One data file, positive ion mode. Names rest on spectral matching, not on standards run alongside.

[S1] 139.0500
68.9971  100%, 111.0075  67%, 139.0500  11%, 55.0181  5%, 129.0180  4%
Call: Ion C6H7N2O2+, likely [M+H]+ of C6H6N2O2; structure open. (p = 0.96). It comes off at 212 s.
Chance of each structure for C6H6N2O2 [M+H]+: 2-aminonicotinic acid, Nc1ncccc1C(=O)O (0.10) | Urocanic acid, O=C(O)C=Cc1cnc[nH]1 (0.10) | 2-methanimidoyl-1H-pyrrole-3-carboxylic acid, N=Cc1[nH]ccc1C(=O)O (0.04) | 1H-diazepine-4-carboxylic acid, O=C(O)C1=CC=CNN=C1 (0.04) | 1H-1,4-diazepine-6-carboxylic acid, O=C(O)C1=CNC=CN=C1 (0.04) | none of these (0.68)
Peak assignments: m/z 55.0181 C3H3O+ | m/z 68.9971 C3HO2+ | m/z 139.0500 C6H7N2O2+ precursor

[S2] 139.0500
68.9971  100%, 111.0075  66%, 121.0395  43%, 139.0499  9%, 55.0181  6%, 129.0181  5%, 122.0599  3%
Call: Ion C6H7N2O2+, likely [M+H]+ of C6H6N2O2; structure open. (p = 1.00). It comes off at 219 s.
Chance of each structure for C6H6N2O2 [M+H]+: 2-aminonicotinic acid, Nc1ncccc1C(=O)O (0.11) | Urocanic acid, O=C(O)C=Cc1cnc[nH]1 (0.11) | 2-methanimidoyl-1H-pyrrole-3-carboxylic acid, N=Cc1[nH]ccc1C(=O)O (0.04) | 1H-diazepine-4-carboxylic acid, O=C(O)C1=CC=CNN=C1 (0.04) | 1H-1,4-diazepine-6-carboxylic acid, O=C(O)C1=CNC=CN=C1 (0.04) | none of these (0.66)
Peak assignments: m/z 55.0181 C3H3O+ | m/z 68.9971 C3HO2+ | m/z 121.0395 C6H5N2O+ | m/z 139.0499 C6H7N2O2+ precursor

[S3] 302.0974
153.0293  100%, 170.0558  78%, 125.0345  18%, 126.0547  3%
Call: Ion C11H16N3O7+, likely [M+H]+ of C11H15N3O7; structure open. (p = 0.99). It comes off at 211 s.
Chance of each structure for C11H15N3O7 [M+H]+: 5-Carbamoylmethyl uridine, NC(=O)Cc1cn(C2OC(CO)C(O)C2O)c(=O)[nH]c1=O (0.50) | none of these (0.50)
Peak assignments: m/z 125.0345 C5H5N2O2+ | m/z 153.0293 C6H5N2O3+ | m/z 170.0558 C6H8N3O3+

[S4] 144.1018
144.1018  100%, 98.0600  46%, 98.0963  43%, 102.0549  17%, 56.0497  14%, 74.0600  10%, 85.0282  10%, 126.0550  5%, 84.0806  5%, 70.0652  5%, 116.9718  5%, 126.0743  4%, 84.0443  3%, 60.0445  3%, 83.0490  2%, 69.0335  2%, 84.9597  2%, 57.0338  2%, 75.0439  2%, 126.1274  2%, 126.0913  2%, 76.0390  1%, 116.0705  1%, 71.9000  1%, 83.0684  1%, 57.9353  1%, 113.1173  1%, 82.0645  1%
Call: Ion formula C7H14NO2+; adduct and structure open. (p = 1.00). It comes off at 214 s.
Peak assignments: m/z 56.0497 C3H6N+ | m/z 57.0338 C3H5O+ | m/z 60.0445 C2H6NO+ | m/z 69.0335 C4H5O+ | m/z 70.0652 C4H8N+ | m/z 74.0600 C3H8NO+ | m/z 83.0490 C5H7O+ | m/z 84.0443 C4H6NO+ | m/z 84.0806 C5H10N+ | m/z 85.0282 C4H5O2+ | m/z 98.0600 C5H8NO+ | m/z 98.0963 C6H12N+ | m/z 102.0549 C4H8NO2+ | m/z 144.1018 C7H14NO2+ precursor

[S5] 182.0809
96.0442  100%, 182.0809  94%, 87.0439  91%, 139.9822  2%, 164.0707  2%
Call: Ion formula C9H12NO3+; adduct and structure open. (p = 0.98). It comes off at 210 s.
Chance of each structure for C9H11NO3 [M+H]+: 4-(4-oxo-1-pyridinyl)butanoic acid, O=C(O)CCCn1ccc(=O)cc1 (0.37) | O=C([O-])CCC[n+]1cccc(O)c1 (in silico) (0.03) | none of these (0.60)
Peak assignments: m/z 87.0439 C4H7O2+ | m/z 96.0442 C5H6NO+ | m/z 182.0809 C9H12NO3+ precursor

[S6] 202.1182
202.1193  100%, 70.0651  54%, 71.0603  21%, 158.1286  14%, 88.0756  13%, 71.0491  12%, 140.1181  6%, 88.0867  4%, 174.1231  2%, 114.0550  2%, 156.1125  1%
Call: [M+H]+ of C8H15N3O3. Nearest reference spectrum 2-Oxo-5-(3,3-dimethylguanidine-1-yl)pentanoic acid, CN(C)C(=N)NCCCC(=O)C(=O)O; the fit is partial, so an isomer is as likely. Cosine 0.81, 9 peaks. It comes off at 214 s.
Peak assignments: m/z 70.0651 C4H8N+ | m/z 71.0603 C3H7N2+ | m/z 88.0867 C3H10N3+ | m/z 114.0550 C5H8NO2+ | m/z 140.1181 C7H14N3+ | m/z 158.1286 C7H16N3O+ | m/z 174.1231 C7H16N3O2+ | m/z 202.1193 C8H16N3O3+ precursor

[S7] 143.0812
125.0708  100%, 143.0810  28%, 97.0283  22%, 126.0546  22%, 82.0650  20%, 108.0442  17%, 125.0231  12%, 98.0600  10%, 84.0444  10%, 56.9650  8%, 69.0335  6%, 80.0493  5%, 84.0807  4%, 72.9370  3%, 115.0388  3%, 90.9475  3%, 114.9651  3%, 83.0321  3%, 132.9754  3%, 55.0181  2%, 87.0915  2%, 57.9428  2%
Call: Ion formula C6H11N2O2+; adduct and structure open. (p = 1.00). It comes off at 218 s.
Peak assignments: m/z 69.0335 C4H5O+ | m/z 80.0493 C5H6N+ | m/z 82.0650 C5H8N+ | m/z 84.0444 C4H6NO+ | m/z 97.0283 C5H5O2+ | m/z 98.0600 C5H8NO+ | m/z 108.0442 C6H6NO+ | m/z 125.0708 C6H9N2O+ | m/z 126.0546 C6H8NO2+ | m/z 143.0810 C6H11N2O2+ precursor

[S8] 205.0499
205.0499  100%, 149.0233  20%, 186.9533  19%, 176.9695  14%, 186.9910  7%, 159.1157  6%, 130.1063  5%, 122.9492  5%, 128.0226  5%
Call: No annotation. It comes off at 215 s.

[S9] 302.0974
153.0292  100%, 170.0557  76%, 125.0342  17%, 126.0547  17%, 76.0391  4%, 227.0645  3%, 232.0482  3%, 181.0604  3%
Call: Ion C11H16N3O7+, likely [M+H]+ of C11H15N3O7; structure open. (p = 0.99). It comes off at 204 s.
Chance of each structure for C11H15N3O7 [M+H]+: 5-Carbamoylmethyl uridine, NC(=O)Cc1cn(C2OC(CO)C(O)C2O)c(=O)[nH]c1=O (0.50) | none of these (0.50)
Peak assignments: m/z 125.0342 C5H5N2O2+ | m/z 126.0547 C6H8NO2+ | m/z 153.0292 C6H5N2O3+ | m/z 170.0557 C6H8N3O3+

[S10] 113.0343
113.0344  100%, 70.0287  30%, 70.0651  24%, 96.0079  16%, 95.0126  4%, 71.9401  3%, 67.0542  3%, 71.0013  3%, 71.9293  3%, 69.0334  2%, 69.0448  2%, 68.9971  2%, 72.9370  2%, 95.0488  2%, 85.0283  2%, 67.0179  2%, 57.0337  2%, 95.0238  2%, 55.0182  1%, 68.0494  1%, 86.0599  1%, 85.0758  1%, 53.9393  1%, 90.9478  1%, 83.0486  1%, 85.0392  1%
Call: Ion C4H5N2O2+, likely [M+H]+ of C4H4N2O2; structure open. (p = 0.94). It comes off at 223 s.
Chance of each structure for C4H4N2O2 [M+H]+: Uracil, O=c1cc[nH]c(=O)[nH]1 (0.47) | none of these (0.53)
Peak assignments: m/z 55.0182 C3H3O+ | m/z 57.0337 C3H5O+ | m/z 68.9971 C3HO2+ | m/z 69.0448 C3H5N2+ | m/z 70.0287 C3H4NO+ | m/z 95.0238 C4H3N2O+ | m/z 96.0079 C4H2NO2+ | m/z 113.0344 C4H5N2O2+ precursor

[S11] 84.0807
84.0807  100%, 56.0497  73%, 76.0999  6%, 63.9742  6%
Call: Ion C5H10N+, likely [M+H]+ of C5H9N; structure open. (p = 0.96). It comes off at 210 s.
Chance of each structure for C5H9N [M+H]+: Pentanenitrile, CCCCC#N (0.18) | 2-Methylbutyronitrile, CCC(C)C#N (0.06) | 1-methyl-1-azaspiro[2.2]pentane, CN1CC12CC2 (0.03) | none of these (0.73)
Peak assignments: m/z 56.0497 C3H6N+ | m/z 84.0807 C5H10N+ precursor

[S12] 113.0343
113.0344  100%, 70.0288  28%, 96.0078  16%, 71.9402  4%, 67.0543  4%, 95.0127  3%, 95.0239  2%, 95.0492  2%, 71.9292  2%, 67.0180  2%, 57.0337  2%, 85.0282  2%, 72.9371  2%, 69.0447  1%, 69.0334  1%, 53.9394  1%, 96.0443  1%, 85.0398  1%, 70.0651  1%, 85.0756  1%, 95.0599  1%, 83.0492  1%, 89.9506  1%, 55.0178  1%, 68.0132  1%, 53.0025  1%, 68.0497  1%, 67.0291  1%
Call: C4H4N2O2, [M+H]+: Uracil or an isomer (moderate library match). O=c1cc[nH]c(=O)[nH]1. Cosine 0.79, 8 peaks. It comes off at 201 s.
Peak assignments: m/z 68.0132 C3H2NO+ | m/z 69.0447 C3H5N2+ | m/z 70.0288 C3H4NO+ | m/z 95.0239 C4H3N2O+ | m/z 96.0078 C4H2NO2+ | m/z 113.0344 C4H5N2O2+ precursor

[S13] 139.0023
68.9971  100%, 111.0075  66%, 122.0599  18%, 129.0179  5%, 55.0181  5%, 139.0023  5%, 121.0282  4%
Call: Ion formula C6H3O4+; adduct and structure open. (p = 1.00). It comes off at 201 s.
Chance of each structure for C6H4O5 [M+H-H2O]+: 2-hydroxy-6-oxopyran-4-carboxylic acid, O=C(O)c1cc(O)oc(=O)c1 (0.05) | 4-hydroxy-6-oxopyran-3-carboxylic acid, O=C(O)c1coc(=O)cc1O (0.05) | 4-hydroxy-6-oxopyran-2-carboxylic acid, O=C(O)c1cc(O)cc(=O)o1 (0.04) | none of these (0.86)
Peak assignments: m/z 55.0181 C3H3O+ | m/z 68.9971 C3HO2+ | m/z 111.0075 C5H3O3+ | m/z 139.0023 C6H3O4+ precursor

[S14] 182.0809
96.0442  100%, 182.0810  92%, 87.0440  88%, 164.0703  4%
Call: Ion formula C9H12NO3+; adduct and structure open. (p = 0.98). It comes off at 204 s.
Chance of each structure for C9H11NO3 [M+H]+: 4-(4-oxo-1-pyridinyl)butanoic acid, O=C(O)CCCn1ccc(=O)cc1 (0.37) | O=C([O-])CCC[n+]1cccc(O)c1 (in silico) (0.03) | none of these (0.60)
Peak assignments: m/z 87.0440 C4H7O2+ | m/z 96.0442 C5H6NO+ | m/z 164.0703 C9H10NO2+ | m/z 182.0810 C9H12NO3+ precursor

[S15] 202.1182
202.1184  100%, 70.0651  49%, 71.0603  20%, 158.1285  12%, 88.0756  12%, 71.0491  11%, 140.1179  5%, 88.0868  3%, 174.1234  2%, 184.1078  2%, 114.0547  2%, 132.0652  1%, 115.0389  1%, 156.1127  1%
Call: [M+H]+ of C8H15N3O3. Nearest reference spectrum 2-Oxo-5-(3,3-dimethylguanidine-1-yl)pentanoic acid, CN(C)C(=N)NCCCC(=O)C(=O)O; the fit is partial, so an isomer is as likely. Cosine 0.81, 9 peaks. It comes off at 207 s.
Peak assignments: m/z 70.0651 C4H8N+ | m/z 71.0603 C3H7N2+ | m/z 88.0868 C3H10N3+ | m/z 114.0547 C5H8NO2+ | m/z 115.0389 C5H7O3+ | m/z 140.1179 C7H14N3+ | m/z 158.1285 C7H16N3O+ | m/z 174.1234 C7H16N3O2+ | m/z 202.1184 C8H16N3O3+ precursor

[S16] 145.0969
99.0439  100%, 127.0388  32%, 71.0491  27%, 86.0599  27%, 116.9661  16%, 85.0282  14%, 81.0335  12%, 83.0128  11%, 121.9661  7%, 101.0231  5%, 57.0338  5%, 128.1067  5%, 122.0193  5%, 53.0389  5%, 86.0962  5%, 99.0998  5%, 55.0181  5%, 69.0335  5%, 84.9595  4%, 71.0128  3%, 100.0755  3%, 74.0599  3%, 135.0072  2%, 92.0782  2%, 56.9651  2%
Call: Ion formula C6H13N2O2+; adduct and structure open. (p = 1.00). It comes off at 212 s.
Peak assignments: m/z 53.0389 C4H5+ | m/z 55.0181 C3H3O+ | m/z 57.0338 C3H5O+ | m/z 69.0335 C4H5O+ | m/z 71.0491 C4H7O+ | m/z 81.0335 C5H5O+ | m/z 85.0282 C4H5O2+ | m/z 86.0599 C4H8NO+ | m/z 86.0962 C5H12N+ | m/z 99.0439 C5H7O2+

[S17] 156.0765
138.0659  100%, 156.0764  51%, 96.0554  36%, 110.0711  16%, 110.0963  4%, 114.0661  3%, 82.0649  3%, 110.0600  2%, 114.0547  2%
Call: Ion C6H10N3O2+, likely [M+H]+ of C6H9N3O2; structure open. (p = 0.99). It comes off at 223 s.
Chance of each structure for C6H9N3O2 [M+H]+: 3-(2-amino-1H-imidazol-5-yl)propanoic acid, Nc1ncc(CCC(=O)O)[nH]1 (0.23) | none of these (0.77)
Peak assignments: m/z 96.0554 C4H6N3+ | m/z 110.0711 C5H8N3+ | m/z 138.0659 C6H8N3O+ | m/z 156.0764 C6H10N3O2+ precursor

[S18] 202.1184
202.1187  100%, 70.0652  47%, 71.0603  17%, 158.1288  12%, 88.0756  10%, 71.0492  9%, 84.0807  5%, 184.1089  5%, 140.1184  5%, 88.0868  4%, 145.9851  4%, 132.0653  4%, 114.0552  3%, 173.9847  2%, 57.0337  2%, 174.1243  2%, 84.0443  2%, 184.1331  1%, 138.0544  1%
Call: Level 3: C8H15N3O3 | [M+H]+ | 2-Oxo-5-(3,3-dimethylguanidine-1-yl)pentanoic acid or isomer | CN(C)C(=N)NCCCC(=O)C(=O)O. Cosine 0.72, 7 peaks. It comes off at 200 s.
Peak assignments: m/z 70.0652 C4H8N+ | m/z 71.0603 C3H7N2+ | m/z 88.0868 C3H10N3+ | m/z 114.0552 C5H8NO2+ | m/z 140.1184 C7H14N3+ | m/z 158.1288 C7H16N3O+ | m/z 174.1243 C7H16N3O2+ | m/z 202.1187 C8H16N3O3+ precursor

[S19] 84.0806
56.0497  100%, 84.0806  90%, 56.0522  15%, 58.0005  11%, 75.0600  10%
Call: Ion C5H10N+, likely [M+H]+ of C5H9N; structure open. (p = 0.95). It comes off at 224 s.
Chance of each structure for C5H9N [M+H]+: Pentanenitrile, CCCCC#N (0.18) | 2-Methylbutyronitrile, CCC(C)C#N (0.06) | 1-methyl-1-azaspiro[2.2]pentane, CN1CC12CC2 (0.03) | none of these (0.73)
Peak assignments: m/z 56.0497 C3H6N+ | m/z 84.0806 C5H10N+ precursor

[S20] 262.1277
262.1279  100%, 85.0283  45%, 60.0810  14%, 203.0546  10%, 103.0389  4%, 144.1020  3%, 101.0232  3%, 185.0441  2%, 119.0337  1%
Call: CAR 4:1;O2, C11H19NO6, [M+H]+ (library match). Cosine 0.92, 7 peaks. It comes off at 223 s.
Peak assignments: m/z 60.0810 C3H10N+ | m/z 85.0283 C4H5O2+ | m/z 101.0232 C4H5O3+ | m/z 103.0389 C4H7O3+ | m/z 144.1020 C7H14NO2+ | m/z 185.0441 C8H9O5+ | m/z 203.0546 C8H11O6+ | m/z 262.1279 C11H20NO6+ precursor

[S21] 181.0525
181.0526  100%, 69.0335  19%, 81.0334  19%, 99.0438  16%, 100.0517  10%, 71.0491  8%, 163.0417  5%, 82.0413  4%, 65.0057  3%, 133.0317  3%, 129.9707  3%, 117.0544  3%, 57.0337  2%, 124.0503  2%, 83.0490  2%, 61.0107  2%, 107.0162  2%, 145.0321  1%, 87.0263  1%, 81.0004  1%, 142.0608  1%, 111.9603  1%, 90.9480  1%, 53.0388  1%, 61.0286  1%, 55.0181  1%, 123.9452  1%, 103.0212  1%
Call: Ion formula C6H13O4S+; adduct and structure open. (p = 0.94). It comes off at 211 s.
Chance of each structure for C6H14O5S [M+H-H2O]+: C[S+]([O-])CC(O)C(O)C(O)CO (in silico) (0.17) | none of these (0.83)
Peak assignments: m/z 53.0388 C4H5+ | m/z 55.0181 C3H3O+ | m/z 57.0337 C3H5O+ | m/z 61.0107 C2H5S+ | m/z 61.0286 C2H5O2+ | m/z 65.0057 CH5OS+ | m/z 69.0335 C4H5O+ | m/z 71.0491 C4H7O+ | m/z 81.0004 CH5O2S+ | m/z 81.0334 C5H5O+ | m/z 83.0490 C5H7O+ | m/z 87.0263 C4H7S+ | m/z 99.0438 C5H7O2+ | m/z 103.0212 C4H7OS+ | m/z 107.0162 C3H7O2S+ | m/z 117.0544 C5H9O3+ | m/z 133.0317 C5H9O2S+ | m/z 145.0321 C6H9O2S+ | m/z 163.0417 C6H11O3S+ | m/z 181.0526 C6H13O4S+ precursor

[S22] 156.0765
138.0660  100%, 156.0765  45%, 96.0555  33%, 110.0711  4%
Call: Ion C6H10N3O2+, likely [M+H]+ of C6H9N3O2; structure open. (p = 0.99). It comes off at 216 s.
Chance of each structure for C6H9N3O2 [M+H]+: 3-(2-amino-1H-imidazol-5-yl)propanoic acid, Nc1ncc(CCC(=O)O)[nH]1 (0.23) | none of these (0.77)
Peak assignments: m/z 96.0555 C4H6N3+ | m/z 110.0711 C5H8N3+ | m/z 138.0660 C6H8N3O+ | m/z 156.0765 C6H10N3O2+ precursor

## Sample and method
Source: Homo sapiens
Run details: method: LC-MS/MS positive, data-dependent MS2 setting IE2; treatment: smokers; material: urine
Data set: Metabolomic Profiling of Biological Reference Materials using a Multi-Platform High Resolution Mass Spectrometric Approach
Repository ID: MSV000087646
